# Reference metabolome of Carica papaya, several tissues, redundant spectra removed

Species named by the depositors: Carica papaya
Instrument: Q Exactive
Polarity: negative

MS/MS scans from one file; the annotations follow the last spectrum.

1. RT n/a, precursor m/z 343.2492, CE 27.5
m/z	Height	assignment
59.0138	3	C2H3O2-
61.9882	2
69.0346	1	C4H5O-
99.0816	7	C6H11O-
121.0296	2	C7H5O2-
121.1022	2	C9H13-
137.0974	2	C9H13O-
139.1129	2	C9H15O-
171.1028	22	C9H15O3-
172.1055	1
179.0353	1
193.1235	11
211.1337	2	C12H19O3-
225.1496	16	C13H21O3-
226.1532	2
243.1595	6	C13H23O4-
293.2119	2	C18H29O3- loss of CH6O2
343.2489	100	C19H35O5- precursor
2. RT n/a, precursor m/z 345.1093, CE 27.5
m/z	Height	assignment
59.0139	4	C2H3O2-
106.0666	4	C7H8N-
124.0770	7	C7H10NO-
132.0457	34	C8H6NO-
133.0537	20	C8H7NO-•
134.0619	6	C8H8NO-
165.0433	22	C8H7NO3-•
177.0435	4	C9H7NO3-•
186.0926	4	C12H12NO-
209.0331	4	C9H7NO5-•
214.1240	7	C14H16NO-
215.1189	8	C13H15N2O-
229.0979	5	C13H13N2O2-
241.0986	3	C14H13N2O2-
257.1297	21	C15H17N2O2- loss of C2O4
283.1089	7	C16H15N2O3- loss of CH2O3
301.1197	17	C16H17N2O4- loss of CO2
345.1094	100	C17H17N2O6- precursor
3. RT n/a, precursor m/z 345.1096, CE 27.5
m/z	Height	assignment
59.0138	20	C2H3O2-
71.0139	7	C3H3O2-
106.0664	7	C7H8N-
119.0505	8	C8H7O-
124.0767	7	C7H10NO-
132.0458	47	C8H6NO-
133.0538	24	C8H7NO-•
134.0618	7	C8H8NO-
165.0433	35	C8H7NO3-•
197.0974	9	C14H13O-
209.0334	9	C9H7NO5-•
214.1244	8	C14H16NO-
215.1188	9	C13H15N2O-
257.1300	35	C15H17N2O2- loss of C2O4
283.1093	10	C16H15N2O3- loss of CH2O3
301.0357	21
301.1194	29	C16H17N2O4- loss of CO2
345.1095	100	C17H17N2O6- precursor
4. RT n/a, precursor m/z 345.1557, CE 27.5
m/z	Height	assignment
59.0138	100	C2H3O2-
71.0138	38	C3H3O2-
85.0297	7	C4H5O2-
89.0245	31	C3H5O3-
101.0246	22	C4H5O3-
113.0246	13	C5H5O3-
119.0351	15	C4H7O4-
121.1025	7	C9H13-
132.0458	9
165.0434	7
165.0922	8	C10H13O2-
182.0738	7
197.0974	36	C14H13O-
213.1285	8	C15H17O-
241.0867	14	C15H13O3-
257.1167	14
301.1086	22
345.1564	55	C16H25O8- precursor
5. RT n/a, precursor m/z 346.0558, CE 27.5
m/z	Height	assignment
78.9591	100	O3P-
96.9697	24	H2O4P-
134.0475	14	C5H4N5-
142.9989	3
150.9806	3	C3H4O5P-
173.0094	2
211.0015	3	C5H8O7P-
346.0558	31	C10H13N5O7P- precursor

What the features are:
1 (343.2492): Likely formula C19H36O5 ([M-H]-, ion C19H35O5-). Class: Fatty Acyls.
Ranked candidates for C19H36O5 [M-H]-: 0.30 9,13-dihydroxy-12-methoxyoctadec-10-enoic acid, CCCCCC(O)C(C=CC(O)CCCCCCCC(=O)O)OC; 0.05 9,13-dihydroxy-10-methoxyoctadec-11-enoic acid, CCCCCC(O)C=CC(OC)C(O)CCCCCCCC(=O)O; 0.04 12,13-dihydroxy-11-methoxy-9-octadecenoic acid, CCCCCC(O)C(O)C(C=CCCCCCCCC(=O)O)OC; 0.61 other
2 (345.1093): Likely formula C17H18N2O6 ([M-H]-, ion C17H17N2O6-). Estimated probability 0.98.
3 (345.1096): Likely formula C17H18N2O6 ([M-H]-, ion C17H17N2O6-).
4 (345.1557): Likely formula C16H26O8 ([M-H]-, ion C16H25O8-). Estimated probability 0.99.
Ranked candidates for C16H26O8 [M-H]-: 0.07 CC(=CCOC1OC(CO)C(O)C(O)C1O)CCC=C(C)C(=O)O; 0.05 CC(=CC=CCC(C)C(=O)O)COC1OC(CO)C(O)C(O)C1O; 0.03 Picrocrocinic acid, CC1=C(C(=O)O)C(C)(C)CC(OC2OC(CO)C(O)C(O)C2O)C1; 0.85 other
5 (346.0558): [M-H]- of adenosine 5'-monophosphate (C10H14N5O7P); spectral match. P(=O)(O)(O)OCC1OC(n2cnc3c(N)ncnc32)C(O)C1O Ambiguous: 3'-AMP (Nc1ncnc2c1ncn2C1OC(CO)C(OP(=O)(O)O)C1O) fits too. Belongs to Nucleosides, nucleotides, and analogues > Purine nucleotides.
